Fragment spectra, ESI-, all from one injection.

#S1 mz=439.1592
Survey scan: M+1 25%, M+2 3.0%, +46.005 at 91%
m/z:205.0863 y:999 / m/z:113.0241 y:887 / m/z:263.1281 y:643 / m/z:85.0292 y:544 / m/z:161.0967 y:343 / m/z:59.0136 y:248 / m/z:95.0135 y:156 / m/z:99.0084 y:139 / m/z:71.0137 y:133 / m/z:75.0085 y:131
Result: C21H27O10-; most likely C21H28O10 as [M-H]-. No structure assigned. Elutes at 6.7 min. CE 35.
Peak assignments: m/z 59.0136 C2H3O2-; m/z 71.0137 C3H3O2-; m/z 75.0085 C2H3O3-; m/z 85.0292 C4H5O2-; m/z 95.0135 C5H3O2-; m/z 99.0084 C4H3O3-; m/z 113.0241 C5H5O3-; m/z 161.0967 C11H13O-; m/z 205.0863 C12H13O3-; m/z 263.1281 C15H19O4-

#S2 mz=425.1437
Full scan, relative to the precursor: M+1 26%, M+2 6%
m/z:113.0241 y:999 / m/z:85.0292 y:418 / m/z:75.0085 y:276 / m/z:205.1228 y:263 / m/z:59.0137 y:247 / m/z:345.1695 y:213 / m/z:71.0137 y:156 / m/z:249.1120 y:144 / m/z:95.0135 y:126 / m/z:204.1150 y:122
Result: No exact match. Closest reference: alpha-CEHC glucuronide, Cc1c(C)c2c(c(C)c1OC1OC(C(=O)O)C(O)C(O)C1O)CCC(C)(CCC(=O)O)O2 ([M-H]- 453.1766), shifted by -28.0313 (-C2H4). Ion C20H25O10-, neutral C20H26O10. The scaffold is a hypothesis. Elutes at 6.7 min. CE 35.
Peak assignments: m/z 59.0137 C2H3O2-; m/z 71.0137 C3H3O2-; m/z 75.0085 C2H3O3-; m/z 85.0292 C4H5O2-; m/z 95.0135 C5H3O2-; m/z 113.0241 C5H5O3-; m/z 204.1150 C13H16O2-•; m/z 205.1228 C13H17O2-; m/z 249.1120 C14H17O4-

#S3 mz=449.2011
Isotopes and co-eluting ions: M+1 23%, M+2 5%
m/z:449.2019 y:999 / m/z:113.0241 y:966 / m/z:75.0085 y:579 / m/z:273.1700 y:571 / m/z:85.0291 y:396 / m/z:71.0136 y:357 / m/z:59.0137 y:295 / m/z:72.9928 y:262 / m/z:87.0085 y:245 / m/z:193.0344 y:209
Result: Ion formula C20H33O11-; adduct and structure open. Elutes at 6.7 min. CE 35.
Peak assignments: m/z 59.0137 C2H3O2-; m/z 71.0136 C3H3O2-; m/z 72.9928 C2HO3-; m/z 75.0085 C2H3O3-; m/z 85.0291 C4H5O2-; m/z 87.0085 C3H3O3-; m/z 113.0241 C5H5O3-; m/z 193.0344 C6H9O7-; m/z 273.1700 C14H25O5-; m/z 449.2019 C20H33O11- precursor

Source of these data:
MS platform: Thermo Orbitrap Exploris 480
Preparation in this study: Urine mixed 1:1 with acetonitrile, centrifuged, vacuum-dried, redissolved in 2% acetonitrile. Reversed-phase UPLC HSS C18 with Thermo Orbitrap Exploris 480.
Run type: pooled QC
Sample: chromatography: Reversed phase; ACQUITY UPLC HSS C18 (100 x 2.1mm,1.8um); material: Urine; sample source: Solvent Mixture
Study: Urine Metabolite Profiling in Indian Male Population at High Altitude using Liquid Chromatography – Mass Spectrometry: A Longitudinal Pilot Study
